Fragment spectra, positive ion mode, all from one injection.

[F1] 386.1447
87.044 = 55 (C4H7O2+); 201.091 = 21 (C13H13O2+); 215.107 = 29 (C14H15O2+); 231.102 = 25 (C14H15O3+); 243.102 = 22 (C15H15O3+); 245.118 = 21 (C15H17O3+);
259.097 = 33 (C15H15O4+); 277.108 = 26 (C15H17O5+); 287.092 = 38 (C16H15O5+); 287.128 = 42; 305.103 = 66 (C16H17O6+); 305.139 = 40;
315.087 = 22 (C17H15O6+); 315.123 = 40; 323.113 = 54 (C16H19O7+); 333.097 = 61 (C17H17O7+); 333.134 = 68; 351.108 = 100 (C17H19O8+);
351.145 = 71; 368.135 = 26 (C17H22NO8+); 369.119 = 65; 369.156 = 30
What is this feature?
Composition C17H24NO9+; not identified further. tR 202 s.

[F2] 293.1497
85.029 = 4 (C4H5O2+); 95.049 = 2 (C6H7O+); 99.044 = 2 (C5H7O2+); 124.076 = 2 (C7H10NO+); 138.091 = 3 (C8H12NO+); 150.091 = 2 (C9H12NO+);
162.091 = 2 (C10H12NO+); 229.133 = 2 (C14H17N2O+); 230.118 = 2 (C14H16NO2+); 231.150 = 3 (C14H19N2O+); 233.130 = 6; 234.113 = 2 (C13H16NO3+);
247.144 = 5 (C14H19N2O2+); 248.128 = 2 (C14H18NO3+); 249.160 = 2 (C14H21N2O2+); 257.130 = 4; 258.112 = 3 (C15H16NO3+); 261.124 = 5 (C14H17N2O3+);
275.105 = 4; 275.139 = 39 (C15H19N2O3+); 276.123 = 5 (C15H18NO4+); 293.151 = 100 (precursor)
Which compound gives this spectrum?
Composition C15H21N2O4+; not identified further. tR 203 s.

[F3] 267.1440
87.044 = 4; 89.060 = 22 (C4H9O2+); 117.055 = 100 (C5H9O3+); 133.086 = 12 (C6H13O3+); 179.119 = 5; 205.170 = 5;
222.113 = 3; 231.150 = 8; 249.126 = 8; 249.160 = 8; 250.108 = 5
Which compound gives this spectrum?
Likely formula C11H22O7 ([M+H]+, ion C11H23O7+). Likely class: Carboxylic acids and derivatives. tR 204 s.
Chance of each structure for C11H22O7 [M+H]+: COC(=O)COCCOCCOCCOCCO 0.22; not listed 0.78

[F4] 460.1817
259.097 = 27; 287.092 = 26; 301.107 = 37 (C17H17O5+); 315.123 = 40 (C18H19O5+); 319.118 = 31 (C17H19O6+); 333.097 = 32 (C17H17O7+);
333.134 = 33 (C18H21O6+); 343.118 = 50 (C19H19O6+); 347.113 = 36 (C18H19O7+); 361.091 = 39; 361.129 = 80 (C19H21O7+); 365.124 = 31 (C18H21O8+);
371.113 = 31 (C20H19O7+); 379.101 = 48; 379.140 = 76 (C19H23O8+); 389.123 = 70 (C20H21O8+); 397.112 = 30 (C18H21O10+); 397.151 = 27;
407.094 = 36; 407.134 = 100 (C20H23O9+); 425.104 = 48; 425.152 = 77
Annotation?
Likely formula C20H26O11 ([M+NH4]+, ion C20H30NO11+). tR 205 s.

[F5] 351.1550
85.029 = 3 (C4H5O2+); 93.070 = 3 (C7H9+); 95.049 = 3 (C6H7O+); 109.065 = 2 (C7H9O+); 135.081 = 2 (C9H11O+); 145.050 = 4 (C6H9O4+);
214.071 = 3 (C9H12NO5+); 246.097 = 3 (C10H16NO6+); 247.107 = 2 (C13H15N2O3+); 259.106 = 2; 273.122 = 4 (C12H19NO6+•); 287.133 = 4;
291.134 = 3 (C15H19N2O4+); 301.119 = 8 (C16H17N2O4+); 305.148 = 4; 315.132 = 5; 319.129 = 10 (C16H19N2O5+); 333.108 = 4;
333.145 = 30 (C17H21N2O5+); 333.182 = 4; 334.126 = 4; 351.156 = 100 (precursor)
Best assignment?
Best ion formula, uncertain: C17H23N2O6+. tR 208 s.

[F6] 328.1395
89.060 = 30 (C4H9O2+); 103.039 = 64 (C4H7O3+); 133.086 = 25 (C6H13O3+); 201.091 = 23 (C13H13O2+); 203.107 = 28 (C13H15O2+); 219.102 = 33 (C13H15O3+);
229.087 = 26 (C14H13O3+); 229.122 = 34; 247.097 = 59 (C14H15O4+); 247.133 = 31; 264.124 = 26 (C14H18NO4+); 265.107 = 66 (C14H17O5+);
274.109 = 26 (C15H16NO4+); 275.092 = 44 (C15H15O5+); 275.128 = 90; 282.134 = 29 (C14H20NO5+); 292.119 = 44; 293.103 = 100 (C15H17O6+);
293.139 = 81; 310.130 = 74; 311.114 = 97 (C15H19O7+); 311.150 = 78
Identity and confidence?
Composition C15H22NO7+; not identified further. tR 210 s.

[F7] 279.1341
95.049 = 3; 124.076 = 4; 131.086 = 3; 138.091 = 3; 145.101 = 4 (C11H13+); 147.092 = 100 (C9H11N2+);
163.087 = 4; 173.096 = 5 (C12H13O+); 215.105 = 3; 216.102 = 4; 233.128 = 6 (C13H17N2O2+); 234.112 = 4 (C13H16NO3+);
247.110 = 5; 247.145 = 4; 248.092 = 3; 261.124 = 23 (C14H17N2O3+); 261.160 = 12; 262.108 = 5 (C14H16NO4+);
279.135 = 77 (precursor)
Which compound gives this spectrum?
Likely formula C14H18N2O4 ([M+H]+, ion C14H19N2O4+). tR 211 s.
Chance of each structure for C14H18N2O4 [M+H]+: alpha-ribazole, Cc1cc2ncn(C3OC(CO)C(O)C3O)c2cc1C 0.12; not listed 0.88

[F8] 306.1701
96.081 = 8 (C6H10N+); 150.091 = 2 (C9H12NO+); 193.086 = 2 (C11H13O3+); 205.086 = 2 (C12H13O3+); 207.102 = 2 (C12H15O3+); 225.076 = 3;
225.112 = 2 (C12H17O4+); 228.103 = 2; 228.138 = 5 (C15H18NO+); 235.097 = 2 (C13H15O4+); 253.108 = 4; 256.134 = 7 (C16H18NO2+);
260.130 = 2; 260.165 = 4 (C16H22NO2+); 271.082 = 3; 271.118 = 4; 274.109 = 2; 274.145 = 13 (C16H20NO3+);
288.125 = 5; 288.160 = 13 (C17H22NO3+); 288.196 = 2; 306.171 = 100 (precursor)
What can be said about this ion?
Likely formula C17H23NO4 ([M+H]+, ion C17H24NO4+). tR 215 s.

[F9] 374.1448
203.107 = 24 (C13H15O2+); 205.086 = 20 (C12H13O3+); 219.102 = 25 (C13H15O3+); 229.087 = 20 (C14H13O3+); 231.102 = 20 (C14H15O3+); 233.082 = 25 (C13H13O4+);
247.097 = 38 (C14H15O4+); 265.107 = 29 (C14H17O5+); 275.092 = 45 (C15H15O5+); 275.128 = 38; 279.087 = 22 (C14H15O6+); 293.102 = 75 (C15H17O6+);
293.138 = 34; 303.087 = 21 (C16H15O6+); 303.123 = 38; 311.113 = 64 (C15H19O7+); 321.097 = 67 (C16H17O7+); 321.134 = 63;
339.108 = 100 (C16H19O8+); 339.145 = 58; 357.118 = 43 (C16H21O9+); 357.155 = 22
What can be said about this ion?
Likely formula C16H20O9 ([M+NH4]+, ion C16H24NO9+). tR 216 s.

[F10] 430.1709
87.044 = 42 (C4H7O2+); 89.060 = 22 (C4H9O2+); 243.102 = 21; 257.117 = 19 (C16H17O3+); 271.097 = 21 (C16H15O4+); 285.113 = 28 (C17H17O4+);
287.128 = 21 (C17H19O4+); 289.107 = 26 (C16H17O5+); 303.123 = 37 (C17H19O5+); 313.108 = 28 (C18H17O5+); 317.102 = 21 (C17H17O6+); 331.118 = 57 (C18H19O6+);
331.155 = 20; 335.113 = 25 (C17H19O7+); 349.129 = 72 (C18H21O7+); 359.113 = 39 (C19H19O7+); 359.150 = 22; 367.139 = 38 (C18H23O8+);
377.123 = 73 (C19H21O8+); 377.162 = 26; 395.134 = 100 (C19H23O9+); 413.147 = 37
Annotation?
Likely formula C19H24O10 ([M+NH4]+, ion C19H28NO10+). tR 218 s.

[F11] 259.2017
79.054 = 4 (C6H7+); 87.044 = 5 (C4H7O2+); 96.081 = 6 (C6H10N+); 97.065 = 4 (C6H9O+); 109.101 = 3; 114.091 = 72 (C6H12NO+);
129.091 = 18 (C7H13O2+); 146.118 = 46 (C7H16NO2+); 155.107 = 5 (C9H15O2+); 227.176 = 8 (C12H23N2O2+); 241.192 = 4 (C13H25N2O2+); 242.175 = 86 (C13H24NO3+);
259.202 = 100 (precursor)
What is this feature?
Likely formula C13H26N2O3 ([M+H]+, ion C13H27N2O3+). Likely class: Fatty Acyls. tR 220 s.
Chance of each structure for C13H26N2O3 [M+H]+: methyl 6-(6-aminohexanoylamino)hexanoate, COC(=O)CCCCCNC(=O)CCCCCN (in silico) 0.21; not listed 0.79

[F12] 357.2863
96.081 = 11 (C6H10N+); 113.107 = 5 (C6H13N2+); 114.091 = 12 (C6H12NO+); 209.165 = 32 (C12H21N2O+); 226.192 = 4 (C12H24N3O+); 227.176 = 15 (C12H23N2O2+);
322.249 = 74 (C18H32N3O2+); 340.260 = 100 (C18H34N3O3+)
Which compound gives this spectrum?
Composition C18H37N4O3+; not identified further. tR 220 s.
Chance of each structure: O=C1CCCCCNC(=O)CCCCCNC(=O)CCCCCN1 as [M+NH4]+ 0.22; NCCCCCC(=O)NCCCCCC(=O)NCCCCCC(N)=O as [M+H]+ (in silico) 0.05; not listed 0.73

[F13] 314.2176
89.060 = 68 (C4H9O2+); 103.075 = 100 (C5H11O2+); 133.086 = 44 (C6H13O3+); 147.102 = 27 (C7H15O3+); 177.112 = 11; 233.118 = 4;
236.092 = 3; 250.108 = 6; 261.112 = 5; 268.118 = 4; 279.087 = 4; 279.123 = 8;
282.098 = 4; 296.113 = 9; 296.149 = 3; 297.097 = 4; 297.134 = 7; 297.191 = 39 (C13H29O7+)
What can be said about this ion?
Likely formula C13H28O7 ([M+NH4]+, ion C13H32NO7+). tR 222 s.
Chance of each structure for C13H28O7 [M+NH4]+: hexaethylene glycol monomethyl ether, COCCOCCOCCOCCOCCOCCO 0.46; not listed 0.54

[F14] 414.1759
85.029 = 31 (C4H5O2+); 99.044 = 48 (C5H7O2+); 227.107 = 25 (C15H15O2+); 269.118 = 27 (C17H17O3+); 273.113 = 27 (C16H17O4+); 287.128 = 42 (C17H19O4+);
297.113 = 25 (C18H17O4+); 315.123 = 58 (C18H19O5+); 323.252 = 36; 333.097 = 43 (C17H17O7+); 333.134 = 70 (C18H21O6+); 341.263 = 52;
343.118 = 40 (C19H19O6+); 351.108 = 37 (C17H19O8+); 351.145 = 38 (C18H23O7+); 361.091 = 32; 361.129 = 85 (C19H21O7+); 379.101 = 63;
379.140 = 100 (C19H23O8+); 397.112 = 31; 397.151 = 53; 414.180 = 34 (precursor)
Which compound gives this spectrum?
Likely formula C19H24O9 ([M+NH4]+, ion C19H28NO9+). tR 223 s.

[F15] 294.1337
87.044 = 11 (C4H7O2+); 109.101 = 5 (C8H13+); 137.096 = 5 (C9H13O+); 138.128 = 6 (C9H16N+); 155.107 = 31 (C9H15O2+); 202.123 = 3;
216.102 = 5 (C13H14NO2+); 223.133 = 3; 230.118 = 17 (C14H16NO2+); 241.144 = 18; 244.097 = 4; 248.092 = 4;
248.128 = 12 (C14H18NO3+); 249.132 = 4; 258.112 = 4 (C15H16NO3+); 259.155 = 6; 262.107 = 6 (C14H16NO4+); 276.090 = 6;
276.123 = 100 (C15H18NO4+); 276.154 = 3; 276.196 = 6; 294.134 = 89 (precursor)
Best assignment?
Likely formula C15H19NO5 ([M+H]+, ion C15H20NO5+). tR 223 s.

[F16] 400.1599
99.044 = 20 (C5H7O2+); 227.107 = 20 (C15H15O2+); 229.122 = 19 (C15H17O2+); 245.118 = 20 (C15H17O3+); 255.102 = 19 (C16H15O3+); 257.117 = 20 (C16H17O3+);
259.097 = 23 (C15H15O4+); 273.113 = 38 (C16H17O4+); 291.123 = 22 (C16H19O5+); 301.107 = 47 (C17H17O5+); 301.144 = 35; 319.118 = 65 (C17H19O6+);
319.154 = 25; 329.102 = 24 (C18H17O6+); 329.139 = 25; 337.129 = 45 (C17H21O7+); 347.113 = 64 (C18H19O7+); 347.150 = 40;
365.124 = 100 (C18H21O8+); 365.161 = 38; 383.135 = 59 (C18H23O9+); 400.164 = 19 (precursor)
Best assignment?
Likely formula C18H22O9 ([M+NH4]+, ion C18H26NO9+). tR 225 s.

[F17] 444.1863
257.118 = 28; 285.113 = 35 (C17H17O4+); 299.128 = 35 (C18H19O4+); 303.123 = 31 (C17H19O5+); 317.102 = 30 (C17H17O6+); 317.139 = 38 (C18H21O5+);
327.123 = 42 (C19H19O5+); 331.118 = 33 (C18H19O6+); 345.097 = 33 (C18H17O7+); 345.134 = 74 (C19H21O6+); 349.129 = 29 (C18H21O7+); 363.107 = 50 (C18H19O8+);
363.145 = 67 (C19H23O7+); 364.268 = 36; 373.129 = 54 (C20H21O7+); 381.118 = 39 (C18H21O9+); 381.156 = 28; 391.101 = 40;
391.139 = 97 (C20H23O8+); 409.111 = 53; 409.150 = 100 (C20H25O9+); 427.171 = 34
What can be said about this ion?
Likely formula C20H26O10 ([M+NH4]+, ion C20H30NO10+). tR 227 s.

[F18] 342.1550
87.044 = 13 (C4H7O2+); 89.060 = 13 (C4H9O2+); 96.081 = 13; 103.039 = 29 (C4H7O3+); 114.091 = 11; 117.055 = 100 (C5H9O3+);
133.086 = 10 (C6H13O3+); 209.165 = 11; 210.168 = 16; 211.171 = 16; 215.107 = 10 (C14H15O2+); 229.182 = 9;
243.102 = 11 (C15H15O3+); 256.191 = 11; 261.112 = 20 (C15H17O4+); 279.123 = 15 (C15H19O5+); 282.170 = 12; 289.107 = 19 (C16H17O5+);
307.118 = 37 (C16H19O6+); 324.144 = 14 (C16H22NO6+); 324.255 = 72; 325.129 = 30 (C16H21O7+)
Which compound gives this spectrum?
Likely formula C16H20O7 ([M+NH4]+, ion C16H24NO7+). tR 228 s.

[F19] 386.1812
231.102 = 23; 241.123 = 21 (C16H17O2+); 245.118 = 28 (C15H17O3+); 259.097 = 29 (C15H15O4+); 259.133 = 27 (C16H19O3+); 269.118 = 23 (C17H17O3+);
273.113 = 23 (C16H17O4+); 277.107 = 27 (C15H17O5+); 287.092 = 29 (C16H15O5+); 287.128 = 53 (C17H19O4+); 291.123 = 20 (C16H19O5+); 305.102 = 55 (C16H17O6+);
305.139 = 57 (C17H21O5+); 315.123 = 43 (C18H19O5+); 323.113 = 55 (C16H19O7+); 323.150 = 28 (C17H23O6+); 333.097 = 44; 333.134 = 83 (C18H21O6+);
351.108 = 85; 351.145 = 100 (C18H23O7+); 369.118 = 50; 369.156 = 48 (C18H25O8+)
Annotation?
Likely formula C18H24O8 ([M+NH4]+, ion C18H28NO8+). tR 234 s.

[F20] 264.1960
93.070 = 1 (C7H9+); 98.097 = 7 (C6H12N+); 105.070 = 1 (C8H9+); 107.086 = 7 (C8H11+); 121.101 = 21 (C9H13+); 123.117 = 2 (C9H15+);
124.112 = 10 (C8H14N+); 149.096 = 5 (C10H13O+); 167.107 = 7 (C10H15O2+); 183.102 = 1; 204.101 = 1; 211.098 = 1;
218.117 = 2; 220.206 = 2 (C15H26N+); 229.108 = 1; 232.096 = 1; 236.128 = 1; 246.076 = 2;
246.113 = 4; 246.149 = 3; 246.186 = 1 (C16H24NO+); 264.196 = 100 (precursor)
Which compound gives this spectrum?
Composition C16H26NO2+; not identified further. tR 236 s.

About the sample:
Source given for the study: environmental samples
MS platform: Q Exactive
Study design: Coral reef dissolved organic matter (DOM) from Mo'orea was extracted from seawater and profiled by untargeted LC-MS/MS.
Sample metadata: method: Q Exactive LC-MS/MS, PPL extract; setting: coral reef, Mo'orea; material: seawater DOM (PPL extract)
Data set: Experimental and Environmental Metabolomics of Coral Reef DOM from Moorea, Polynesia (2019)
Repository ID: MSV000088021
